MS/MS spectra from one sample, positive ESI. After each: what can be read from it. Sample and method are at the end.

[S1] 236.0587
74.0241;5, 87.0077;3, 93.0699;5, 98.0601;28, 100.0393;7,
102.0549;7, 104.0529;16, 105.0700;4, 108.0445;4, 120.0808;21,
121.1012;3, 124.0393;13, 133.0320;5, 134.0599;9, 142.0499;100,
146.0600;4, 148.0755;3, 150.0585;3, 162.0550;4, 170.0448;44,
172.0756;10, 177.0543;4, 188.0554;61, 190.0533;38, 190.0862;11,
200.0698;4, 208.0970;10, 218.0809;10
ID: Ion C8H14NO5S+, likely [M+H]+ of C8H13NO5S; structure open. Class: Carboxylic acids and derivatives. Estimated probability 0.98. Observed at 621 s.
Peak assignments: m/z 190.0533 C7H12NO3S+ loss of CH2O2; m/z 188.0554 C7H10NO5+ loss of CH4S; m/z 170.0448 C7H8NO4+ loss of CH6OS; m/z 142.0499 C6H8NO3+ loss of C2H6O2S; m/z 134.0599 C8H8NO+; m/z 133.0320 C5H9O2S+; m/z 124.0393 C6H6NO2+; m/z 120.0808 C8H10N+; m/z 108.0445 C6H6NO+; m/z 105.0700 C8H9+; m/z 104.0529 C4H10NS+; m/z 102.0549 C4H8NO2+; m/z 100.0393 C4H6NO2+; m/z 98.0601 C5H8NO+; m/z 93.0699 C7H9+; m/z 74.0241 C2H4NO2+
Ranked candidates for C8H13NO5S [M+H]+: 0.14 2-[(2-carboxyacetyl)amino]-4-methylsulfanylbutanoic acid, CSCCC(NC(=O)CC(=O)O)C(=O)O (in silico); 0.03 CSCC(NC(=O)C(C)C(=O)O)C(=O)O; 0.83 something else

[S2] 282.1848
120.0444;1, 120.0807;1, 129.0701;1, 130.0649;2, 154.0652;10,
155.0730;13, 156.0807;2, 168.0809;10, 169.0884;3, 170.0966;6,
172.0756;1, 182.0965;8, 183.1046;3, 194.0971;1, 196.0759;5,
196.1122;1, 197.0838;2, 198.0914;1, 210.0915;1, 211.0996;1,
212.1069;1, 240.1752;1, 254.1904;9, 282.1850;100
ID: Ion formula C19H24NO+; adduct and structure open. Estimated probability 0.99. Observed at 629 s.
Peak assignments: m/z 282.1850 precursor; m/z 254.1904 C18H24N+ loss of CO; m/z 240.1752 C17H22N+ loss of C2H2O; m/z 212.1069 C14H14NO+ loss of C5H10; m/z 211.0996 C14H13NO+•; m/z 210.0915 C14H12NO+ loss of C5H12; m/z 198.0914 C13H12NO+ loss of C6H12; m/z 197.0838 C13H11NO+•; m/z 196.1122 C14H14N+ loss of C5H10O; m/z 196.0759 C13H10NO+ loss of C6H14; m/z 194.0971 C14H12N+ loss of C5H12O; m/z 183.1046 C13H13N+•; m/z 182.0965 C13H12N+; m/z 172.0756 C11H10NO+; m/z 170.0966 C12H12N+; m/z 169.0884 C12H11N+•; m/z 168.0809 C12H10N+; m/z 156.0807 C11H10N+; m/z 155.0730 C11H9N+•; m/z 154.0652 C11H8N+; m/z 130.0649 C9H8N+; m/z 129.0701 C10H9+; m/z 120.0807 C8H10N+; m/z 120.0444 C7H6NO+

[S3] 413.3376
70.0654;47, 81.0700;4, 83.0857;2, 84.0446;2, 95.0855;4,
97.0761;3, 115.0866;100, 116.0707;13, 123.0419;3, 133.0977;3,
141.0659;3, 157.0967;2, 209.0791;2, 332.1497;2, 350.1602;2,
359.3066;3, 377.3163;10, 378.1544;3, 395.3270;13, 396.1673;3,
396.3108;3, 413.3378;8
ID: Level 3: related to FA 16:1 amide of ornithine, with +C2H4O (+44.0262 Da). That gives C23H44N2O4 ([M+H]+). The link is tentative. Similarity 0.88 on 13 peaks. Observed at 604 s.
Peak assignments: m/z 413.3378 precursor; m/z 396.3108 C23H42NO4+ loss of NH3; m/z 395.3270 C23H43N2O3+ loss of H2O; m/z 377.3163 C23H41N2O2+ loss of 2 H2O; m/z 157.0967 C7H13N2O2+; m/z 133.0977 C5H13N2O2+; m/z 116.0707 C5H10NO2+; m/z 115.0866 C5H11N2O+; m/z 97.0761 C5H9N2+; m/z 95.0855 C7H11+; m/z 83.0857 C6H11+; m/z 81.0700 C6H9+; m/z 70.0654 C4H8N+

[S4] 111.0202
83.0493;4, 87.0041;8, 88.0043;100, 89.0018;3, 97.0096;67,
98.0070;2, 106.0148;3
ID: Not annotated. Observed at 625 s.

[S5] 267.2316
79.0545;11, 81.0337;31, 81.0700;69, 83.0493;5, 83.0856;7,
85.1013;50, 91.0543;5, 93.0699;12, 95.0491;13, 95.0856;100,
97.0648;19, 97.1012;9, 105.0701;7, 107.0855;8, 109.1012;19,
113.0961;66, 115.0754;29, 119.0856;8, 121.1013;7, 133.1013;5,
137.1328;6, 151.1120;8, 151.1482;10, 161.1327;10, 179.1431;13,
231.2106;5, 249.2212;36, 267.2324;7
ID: Ion C17H31O2+, likely [M+H]+ of C17H30O2; structure open. Estimated probability 0.70. Observed at 641 s.
Peak assignments: m/z 267.2324 precursor; m/z 249.2212 C17H29O+ loss of H2O; m/z 231.2106 C17H27+ loss of 2 H2O; m/z 179.1431 C12H19O+ loss of C5H12O; m/z 151.1482 C11H19+; m/z 151.1120 C10H15O+; m/z 137.1328 C10H17+; m/z 133.1013 C10H13+; m/z 121.1013 C9H13+; m/z 119.0856 C9H11+; m/z 115.0754 C6H11O2+; m/z 113.0961 C7H13O+; m/z 109.1012 C8H13+; m/z 107.0855 C8H11+; m/z 105.0701 C8H9+; m/z 97.1012 C7H13+; m/z 97.0648 C6H9O+; m/z 95.0856 C7H11+; m/z 95.0491 C6H7O+; m/z 93.0699 C7H9+; m/z 91.0543 C7H7+; m/z 85.1013 C6H13+; m/z 83.0856 C6H11+; m/z 83.0493 C5H7O+; m/z 81.0700 C6H9+; m/z 81.0337 C5H5O+; m/z 79.0545 C6H7+

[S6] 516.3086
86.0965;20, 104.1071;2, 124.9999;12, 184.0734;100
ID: Lipid LPC 18:4 (C26H46NO7P, [M+H]+); chains and positions are not fixed. Estimated probability 0.94. Observed at 662 s.
Peak assignments: m/z 184.0734 C5H15NO4P+; m/z 124.9999 C2H6O4P+; m/z 86.0965 C5H12N+

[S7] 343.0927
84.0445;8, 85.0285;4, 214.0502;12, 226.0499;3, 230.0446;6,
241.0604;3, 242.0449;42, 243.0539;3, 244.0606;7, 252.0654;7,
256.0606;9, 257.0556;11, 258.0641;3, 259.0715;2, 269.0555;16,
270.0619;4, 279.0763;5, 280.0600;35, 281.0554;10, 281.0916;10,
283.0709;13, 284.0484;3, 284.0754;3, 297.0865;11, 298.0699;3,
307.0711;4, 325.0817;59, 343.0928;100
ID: Ion C17H15N2O6+, likely [M+H]+ of C17H14N2O6; structure open. Estimated probability 0.89. Observed at 601 s.
Peak assignments: m/z 343.0928 precursor; m/z 325.0817 C17H13N2O5+ loss of H2O; m/z 307.0711 C17H11N2O4+ loss of 2 H2O; m/z 298.0699 C16H12NO5+ loss of CH3NO; m/z 297.0865 C16H13N2O4+ loss of CH2O2; m/z 283.0709 C15H11N2O4+ loss of C2H4O2; m/z 281.0916 C16H13N2O3+ loss of CH2O3; m/z 281.0554 C15H9N2O4+ loss of C2H6O2; m/z 280.0600 C16H10NO4+ loss of CH5NO2; m/z 279.0763 C16H11N2O3+ loss of CH2O2 + H2O; m/z 269.0555 C14H9N2O4+ loss of C3H6O2; m/z 259.0715 C13H11N2O4+ loss of C4H4O2; m/z 257.0556 C13H9N2O4+ loss of C4H6O2; m/z 256.0606 C14H10NO4+ loss of C3H5NO2; m/z 252.0654 C15H10NO3+ loss of C2H5NO3; m/z 244.0606 C13H10NO4+ loss of C4H5NO2; m/z 242.0449 C13H8NO4+; m/z 241.0604 C13H9N2O3+; m/z 230.0446 C12H8NO4+; m/z 226.0499 C13H8NO3+; m/z 214.0502 C12H8NO3+; m/z 85.0285 C4H5O2+; m/z 84.0445 C4H6NO+

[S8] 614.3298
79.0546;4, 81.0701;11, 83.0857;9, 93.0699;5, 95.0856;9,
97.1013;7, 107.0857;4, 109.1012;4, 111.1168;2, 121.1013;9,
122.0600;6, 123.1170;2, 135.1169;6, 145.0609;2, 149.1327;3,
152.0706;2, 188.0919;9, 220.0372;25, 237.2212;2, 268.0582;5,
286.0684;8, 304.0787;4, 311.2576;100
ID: Ion formula C27H53NO12P+; adduct and structure open. Class: Glycerophospholipids. Estimated probability 0.97. Observed at 678 s.
Peak assignments: m/z 311.2576 C19H35O3+; m/z 286.0684 C8H17NO8P+; m/z 268.0582 C8H15NO7P+; m/z 220.0372 C7H11NO5P+; m/z 188.0919 C8H14NO4+; m/z 135.1169 C10H15+; m/z 122.0600 C7H8NO+; m/z 121.1013 C9H13+; m/z 109.1012 C8H13+; m/z 107.0857 C8H11+; m/z 97.1013 C7H13+; m/z 95.0856 C7H11+; m/z 93.0699 C7H9+; m/z 83.0857 C6H11+; m/z 81.0701 C6H9+

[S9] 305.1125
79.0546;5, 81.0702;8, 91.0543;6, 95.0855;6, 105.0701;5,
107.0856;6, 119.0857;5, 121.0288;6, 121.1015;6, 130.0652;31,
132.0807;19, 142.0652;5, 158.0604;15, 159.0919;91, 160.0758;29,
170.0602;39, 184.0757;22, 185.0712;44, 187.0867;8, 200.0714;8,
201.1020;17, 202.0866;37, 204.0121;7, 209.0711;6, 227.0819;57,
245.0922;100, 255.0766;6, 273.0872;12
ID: Ion C15H17N2O5+, likely [M+H]+ of C15H16N2O5; structure open. Class: Carboxylic acids and derivatives. Estimated probability 0.99. Observed at 608 s.
Peak assignments: m/z 273.0872 C14H13N2O4+ loss of CH4O; m/z 255.0766 C14H11N2O3+ loss of CH6O2; m/z 245.0922 C13H13N2O3+ loss of C2H4O2; m/z 227.0819 C13H11N2O2+ loss of C2H6O3; m/z 209.0711 C13H9N2O+ loss of C2H8O4; m/z 202.0866 C12H12NO2+; m/z 201.1020 C12H13N2O+; m/z 200.0714 C12H10NO2+; m/z 187.0867 C11H11N2O+; m/z 185.0712 C11H9N2O+; m/z 184.0757 C12H10NO+; m/z 170.0602 C11H8NO+; m/z 160.0758 C10H10NO+; m/z 159.0919 C10H11N2+; m/z 158.0604 C10H8NO+; m/z 142.0652 C10H8N+; m/z 132.0807 C9H10N+; m/z 130.0652 C9H8N+; m/z 121.1015 C9H13+; m/z 121.0288 C7H5O2+; m/z 119.0857 C9H11+; m/z 107.0856 C8H11+; m/z 105.0701 C8H9+; m/z 95.0855 C7H11+; m/z 91.0543 C7H7+; m/z 81.0702 C6H9+; m/z 79.0546 C6H7+

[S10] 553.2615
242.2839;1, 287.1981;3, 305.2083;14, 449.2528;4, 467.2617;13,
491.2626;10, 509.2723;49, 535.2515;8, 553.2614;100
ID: Ion C26H42NaO11+, likely [M+Na]+ of C26H42O11; structure open. Estimated probability 0.98. Observed at 638 s.
Peak assignments: m/z 553.2614 precursor; m/z 535.2515 C26H40NaO10+ loss of H2O; m/z 509.2723 C25H42NaO9+ loss of CO2; m/z 491.2626 C25H40NaO8+ loss of CH2O3; m/z 467.2617 C23H40NaO8+ loss of C3H2O3; m/z 305.2083 C17H30NaO3+; m/z 287.1981 C17H28NaO2+

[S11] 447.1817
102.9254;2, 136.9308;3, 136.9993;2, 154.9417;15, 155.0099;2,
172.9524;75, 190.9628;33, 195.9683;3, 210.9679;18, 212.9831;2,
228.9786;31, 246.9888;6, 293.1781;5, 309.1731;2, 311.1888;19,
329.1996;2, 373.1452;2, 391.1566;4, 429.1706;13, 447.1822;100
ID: No confident match or formula. Observed at 695 s.

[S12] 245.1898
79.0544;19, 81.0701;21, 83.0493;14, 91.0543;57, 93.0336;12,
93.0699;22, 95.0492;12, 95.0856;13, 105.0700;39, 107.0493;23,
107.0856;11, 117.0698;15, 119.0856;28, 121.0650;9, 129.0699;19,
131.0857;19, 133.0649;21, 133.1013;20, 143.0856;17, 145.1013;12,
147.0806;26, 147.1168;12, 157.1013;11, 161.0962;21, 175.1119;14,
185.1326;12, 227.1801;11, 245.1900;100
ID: Ion formula C17H25O+; adduct and structure open. Estimated probability 1.00. Observed at 656 s.
Peak assignments: m/z 245.1900 precursor; m/z 227.1801 C17H23+ loss of H2O; m/z 185.1326 C14H17+ loss of C3H8O; m/z 175.1119 C12H15O+ loss of C5H10; m/z 161.0962 C11H13O+ loss of C6H12; m/z 157.1013 C12H13+ loss of C5H12O; m/z 147.1168 C11H15+ loss of C6H10O; m/z 147.0806 C10H11O+ loss of C7H14; m/z 145.1013 C11H13+; m/z 143.0856 C11H11+; m/z 133.1013 C10H13+; m/z 133.0649 C9H9O+; m/z 131.0857 C10H11+; m/z 129.0699 C10H9+; m/z 121.0650 C8H9O+; m/z 119.0856 C9H11+; m/z 117.0698 C9H9+; m/z 107.0856 C8H11+; m/z 107.0493 C7H7O+; m/z 105.0700 C8H9+; m/z 95.0856 C7H11+; m/z 95.0492 C6H7O+; m/z 93.0699 C7H9+; m/z 93.0336 C6H5O+; m/z 91.0543 C7H7+; m/z 83.0493 C5H7O+; m/z 81.0701 C6H9+; m/z 79.0544 C6H7+

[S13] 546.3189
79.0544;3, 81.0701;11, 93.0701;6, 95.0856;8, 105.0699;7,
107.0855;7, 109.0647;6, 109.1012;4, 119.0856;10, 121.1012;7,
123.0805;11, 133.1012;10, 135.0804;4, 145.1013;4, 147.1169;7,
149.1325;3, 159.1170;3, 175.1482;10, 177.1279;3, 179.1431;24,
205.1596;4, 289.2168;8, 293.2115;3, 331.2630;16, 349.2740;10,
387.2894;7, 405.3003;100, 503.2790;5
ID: Ion formula C27H49NO8P+; adduct and structure open. Class: Glycerophospholipids. Estimated probability 0.96. Observed at 656 s.
Peak assignments: m/z 503.2790 C25H44O8P+ loss of C2H5N; m/z 405.3003 C25H41O4+; m/z 387.2894 C25H39O3+; m/z 349.2740 C22H37O3+; m/z 331.2630 C22H35O2+; m/z 289.2168 C19H29O2+; m/z 205.1596 C14H21O+; m/z 179.1431 C12H19O+; m/z 175.1482 C13H19+; m/z 147.1169 C11H15+; m/z 133.1012 C10H13+; m/z 123.0805 C8H11O+; m/z 121.1012 C9H13+; m/z 119.0856 C9H11+; m/z 109.0647 C7H9O+; m/z 107.0855 C8H11+; m/z 105.0699 C8H9+; m/z 95.0856 C7H11+; m/z 93.0701 C7H9+; m/z 81.0701 C6H9+

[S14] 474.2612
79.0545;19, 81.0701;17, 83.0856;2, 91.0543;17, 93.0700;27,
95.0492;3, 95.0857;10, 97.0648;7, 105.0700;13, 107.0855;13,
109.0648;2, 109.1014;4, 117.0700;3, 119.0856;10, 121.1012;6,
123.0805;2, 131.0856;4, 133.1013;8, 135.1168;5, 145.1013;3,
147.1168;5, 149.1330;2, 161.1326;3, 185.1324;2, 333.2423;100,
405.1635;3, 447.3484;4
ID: LPE 18:4, C23H40NO7P, [M+H]+; lysophosphatidylethanolamine by its class-specific fragments. Observed at 659 s.
Peak assignments: m/z 333.2423 C21H33O3+; m/z 147.1168 C11H15+; m/z 135.1168 C10H15+; m/z 133.1013 C10H13+; m/z 131.0856 C10H11+; m/z 121.1012 C9H13+; m/z 119.0856 C9H11+; m/z 109.1014 C8H13+; m/z 107.0855 C8H11+; m/z 105.0700 C8H9+; m/z 97.0648 C6H9O+; m/z 95.0857 C7H11+; m/z 93.0700 C7H9+; m/z 91.0543 C7H7+; m/z 81.0701 C6H9+; m/z 79.0545 C6H7+

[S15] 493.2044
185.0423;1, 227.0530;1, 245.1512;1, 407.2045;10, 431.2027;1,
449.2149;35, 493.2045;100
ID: Ion C23H34NaO10+, likely [M+Na]+ of C23H34O10; structure open. Estimated probability 0.97. Observed at 679 s.
Peak assignments: m/z 493.2045 precursor; m/z 449.2149 C22H34NaO8+ loss of CO2; m/z 431.2027 C22H32NaO7+ loss of CH2O3; m/z 407.2045 C20H32NaO7+ loss of C3H2O3

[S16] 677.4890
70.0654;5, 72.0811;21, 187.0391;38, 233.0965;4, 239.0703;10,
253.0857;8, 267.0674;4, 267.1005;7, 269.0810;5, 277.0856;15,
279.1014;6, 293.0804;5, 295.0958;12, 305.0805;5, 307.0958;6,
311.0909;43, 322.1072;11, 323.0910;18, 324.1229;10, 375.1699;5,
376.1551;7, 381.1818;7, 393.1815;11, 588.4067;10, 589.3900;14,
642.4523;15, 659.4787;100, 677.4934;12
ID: Ion formula C42H65N2O5+; adduct and structure open. Class: Prenol lipids. Estimated probability 0.95. Observed at 698 s.
Peak assignments: m/z 677.4934 precursor; m/z 659.4787 C42H63N2O4+ loss of H2O; m/z 642.4523 C42H60NO4+ loss of H2O + NH3; m/z 589.3900 C38H53O5+ loss of C4H12N2; m/z 588.4067 C38H54NO4+ loss of C4H11NO; m/z 393.1815 C23H25N2O4+; m/z 381.1818 C22H25N2O4+; m/z 324.1229 C19H18NO4+; m/z 323.0910 C19H15O5+; m/z 322.1072 C19H16NO4+; m/z 311.0909 C18H15O5+; m/z 307.0958 C19H15O4+; m/z 305.0805 C19H13O4+; m/z 295.0958 C18H15O4+; m/z 293.0804 C18H13O4+; m/z 279.1014 C18H15O3+; m/z 277.0856 C18H13O3+; m/z 269.0810 C16H13O4+; m/z 267.1005 C17H15O3+; m/z 253.0857 C16H13O3+; m/z 239.0703 C15H11O3+; m/z 187.0391 C11H7O3+; m/z 72.0811 C4H10N+; m/z 70.0654 C4H8N+

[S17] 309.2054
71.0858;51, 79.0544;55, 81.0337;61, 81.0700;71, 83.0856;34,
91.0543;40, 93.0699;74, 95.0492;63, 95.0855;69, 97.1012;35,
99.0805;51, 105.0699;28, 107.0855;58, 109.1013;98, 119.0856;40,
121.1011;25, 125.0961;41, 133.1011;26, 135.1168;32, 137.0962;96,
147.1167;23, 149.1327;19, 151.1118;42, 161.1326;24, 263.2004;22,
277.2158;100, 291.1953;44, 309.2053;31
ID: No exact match. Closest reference: FA 18:3;O ([M+H]+ 295.2268), shifted by +13.9793 (+O -H2). Likely C18H28O4, observed as [M+H]+. Most simply CH2 oxidized to a carbonyl, position undetermined. The link is tentative. Observed at 703 s.
Peak assignments: m/z 309.2053 precursor; m/z 291.1953 C18H27O3+ loss of H2O; m/z 263.2004 C17H27O2+ loss of CH2O2; m/z 161.1326 C12H17+; m/z 151.1118 C10H15O+; m/z 149.1327 C11H17+; m/z 147.1167 C11H15+; m/z 137.0962 C9H13O+; m/z 135.1168 C10H15+; m/z 133.1011 C10H13+; m/z 125.0961 C8H13O+; m/z 121.1011 C9H13+; m/z 119.0856 C9H11+; m/z 109.1013 C8H13+; m/z 107.0855 C8H11+; m/z 105.0699 C8H9+; m/z 99.0805 C6H11O+; m/z 97.1012 C7H13+; m/z 95.0855 C7H11+; m/z 95.0492 C6H7O+; m/z 93.0699 C7H9+; m/z 91.0543 C7H7+; m/z 83.0856 C6H11+; m/z 81.0700 C6H9+; m/z 81.0337 C5H5O+; m/z 79.0544 C6H7+; m/z 71.0858 C5H11+

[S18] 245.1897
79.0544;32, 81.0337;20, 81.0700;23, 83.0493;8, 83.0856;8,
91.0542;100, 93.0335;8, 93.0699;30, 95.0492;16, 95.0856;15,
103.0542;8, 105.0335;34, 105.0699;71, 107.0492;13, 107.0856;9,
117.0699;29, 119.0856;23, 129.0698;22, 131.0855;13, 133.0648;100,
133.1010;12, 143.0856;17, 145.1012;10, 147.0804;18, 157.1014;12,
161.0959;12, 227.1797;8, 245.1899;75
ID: Ion formula C17H25O+; adduct and structure open. Estimated probability 1.00. Observed at 635 s.
Peak assignments: m/z 245.1899 precursor; m/z 227.1797 C17H23+ loss of H2O; m/z 161.0959 C11H13O+ loss of C6H12; m/z 157.1014 C12H13+ loss of C5H12O; m/z 147.0804 C10H11O+ loss of C7H14; m/z 145.1012 C11H13+; m/z 143.0856 C11H11+; m/z 133.1010 C10H13+; m/z 133.0648 C9H9O+; m/z 131.0855 C10H11+; m/z 129.0698 C10H9+; m/z 119.0856 C9H11+; m/z 117.0699 C9H9+; m/z 107.0856 C8H11+; m/z 107.0492 C7H7O+; m/z 105.0699 C8H9+; m/z 105.0335 C7H5O+; m/z 103.0542 C8H7+; m/z 95.0856 C7H11+; m/z 95.0492 C6H7O+; m/z 93.0699 C7H9+; m/z 93.0335 C6H5O+; m/z 91.0542 C7H7+; m/z 83.0856 C6H11+; m/z 83.0493 C5H7O+; m/z 81.0700 C6H9+; m/z 81.0337 C5H5O+; m/z 79.0544 C6H7+

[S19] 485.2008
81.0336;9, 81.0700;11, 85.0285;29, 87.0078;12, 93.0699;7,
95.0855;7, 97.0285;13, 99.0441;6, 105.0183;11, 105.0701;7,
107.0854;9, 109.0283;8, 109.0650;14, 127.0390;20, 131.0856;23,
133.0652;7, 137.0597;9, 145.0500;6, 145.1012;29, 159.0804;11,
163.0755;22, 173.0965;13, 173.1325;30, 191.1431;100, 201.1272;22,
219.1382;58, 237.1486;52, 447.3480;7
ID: Ion C23H33O11+, likely [M+H]+ of C23H32O11; structure open. Estimated probability 0.97. Observed at 616 s.
Peak assignments: m/z 237.1486 C14H21O3+; m/z 219.1382 C14H19O2+; m/z 201.1272 C14H17O+; m/z 191.1431 C13H19O+; m/z 173.1325 C13H17+; m/z 173.0965 C12H13O+; m/z 163.0755 C10H11O2+; m/z 159.0804 C11H11O+; m/z 145.1012 C11H13+; m/z 145.0500 C6H9O4+; m/z 137.0597 C8H9O2+; m/z 133.0652 C9H9O+; m/z 131.0856 C10H11+; m/z 127.0390 C6H7O3+; m/z 109.0650 C7H9O+; m/z 109.0283 C6H5O2+; m/z 107.0854 C8H11+; m/z 105.0701 C8H9+; m/z 105.0183 C3H5O4+; m/z 99.0441 C5H7O2+; m/z 97.0285 C5H5O2+; m/z 95.0855 C7H11+; m/z 93.0699 C7H9+; m/z 87.0078 C3H3O3+; m/z 85.0285 C4H5O2+; m/z 81.0700 C6H9+; m/z 81.0336 C5H5O+

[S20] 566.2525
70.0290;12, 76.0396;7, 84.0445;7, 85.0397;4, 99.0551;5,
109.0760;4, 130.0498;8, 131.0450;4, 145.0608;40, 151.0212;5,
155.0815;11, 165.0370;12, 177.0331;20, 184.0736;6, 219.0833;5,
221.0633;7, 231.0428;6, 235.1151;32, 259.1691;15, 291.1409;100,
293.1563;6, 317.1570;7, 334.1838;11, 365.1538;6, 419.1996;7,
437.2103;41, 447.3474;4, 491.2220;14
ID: Ion C27H40N3O8S+, likely [M+H]+ of C27H39N3O8S; structure open. Class: Carboxylic acids and derivatives. Estimated probability 0.93. Observed at 618 s.
Peak assignments: m/z 491.2220 C25H35N2O6S+ loss of C2H5NO2; m/z 437.2103 C22H33N2O5S+; m/z 419.1996 C22H31N2O4S+; m/z 365.1538 C18H25N2O4S+; m/z 334.1838 C19H28NO2S+; m/z 317.1570 C19H25O2S+; m/z 293.1563 C17H25O2S+; m/z 291.1409 C17H23O2S+; m/z 259.1691 C17H23O2+; m/z 235.1151 C14H19OS+; m/z 221.0633 C12H13O2S+; m/z 219.0833 C13H15OS+; m/z 165.0370 C9H9OS+; m/z 155.0815 C7H11N2O2+; m/z 151.0212 C8H7OS+; m/z 145.0608 C5H9N2O3+; m/z 131.0450 C4H7N2O3+; m/z 130.0498 C5H8NO3+; m/z 109.0760 C6H9N2+; m/z 99.0551 C4H7N2O+; m/z 84.0445 C4H6NO+; m/z 76.0396 C2H6NO2+; m/z 70.0290 C3H4NO+

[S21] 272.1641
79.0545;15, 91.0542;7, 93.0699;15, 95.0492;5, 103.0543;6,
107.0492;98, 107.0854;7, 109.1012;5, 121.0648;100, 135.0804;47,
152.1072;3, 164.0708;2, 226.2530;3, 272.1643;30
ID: Level 3: related to FA 10:3 amide of tyramine, with -CH2 (-14.0157 Da). Ion C17H22NO2+, neutral C17H21NO2. Treat the relationship as a lead only. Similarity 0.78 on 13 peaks. Observed at 639 s.
Peak assignments: m/z 272.1643 precursor; m/z 164.0708 C9H10NO2+; m/z 152.1072 C9H14NO+; m/z 135.0804 C9H11O+; m/z 121.0648 C8H9O+; m/z 109.1012 C8H13+; m/z 107.0854 C8H11+; m/z 107.0492 C7H7O+; m/z 103.0543 C8H7+; m/z 95.0492 C6H7O+; m/z 93.0699 C7H9+; m/z 91.0542 C7H7+; m/z 79.0545 C6H7+

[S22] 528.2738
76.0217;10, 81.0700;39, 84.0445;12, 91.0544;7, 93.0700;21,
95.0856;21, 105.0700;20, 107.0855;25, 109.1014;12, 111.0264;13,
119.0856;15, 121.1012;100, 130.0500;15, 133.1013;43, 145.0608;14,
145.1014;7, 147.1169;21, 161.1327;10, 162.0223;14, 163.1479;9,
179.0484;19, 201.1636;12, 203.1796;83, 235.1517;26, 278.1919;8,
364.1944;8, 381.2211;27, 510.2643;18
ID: Ion C25H42N3O7S+, likely [M+H]+ of C25H41N3O7S; structure open. Estimated probability 0.94. Observed at 625 s.
Peak assignments: m/z 510.2643 C25H40N3O6S+ loss of H2O; m/z 381.2211 C20H33N2O3S+; m/z 364.1944 C20H30NO3S+; m/z 235.1517 C15H23S+; m/z 203.1796 C15H23+; m/z 201.1636 C15H21+; m/z 163.1479 C12H19+; m/z 162.0223 C5H8NO3S+; m/z 161.1327 C12H17+; m/z 147.1169 C11H15+; m/z 145.1014 C11H13+; m/z 145.0608 C5H9N2O3+; m/z 133.1013 C10H13+; m/z 130.0500 C5H8NO3+; m/z 121.1012 C9H13+; m/z 119.0856 C9H11+; m/z 111.0264 C6H7S+; m/z 109.1014 C8H13+; m/z 107.0855 C8H11+; m/z 105.0700 C8H9+; m/z 95.0856 C7H11+; m/z 93.0700 C7H9+; m/z 91.0544 C7H7+; m/z 84.0445 C4H6NO+; m/z 81.0700 C6H9+; m/z 76.0217 C2H6NS+

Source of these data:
Species: Solanum lycopersicum
Instrument: Q Exactive
This injection: material: Mesocarp; method: Scherzo column, positive ESI, Q Exactive; extract: methanol-water (1:1)
Data set: Tomato Endophyte Positive Mode
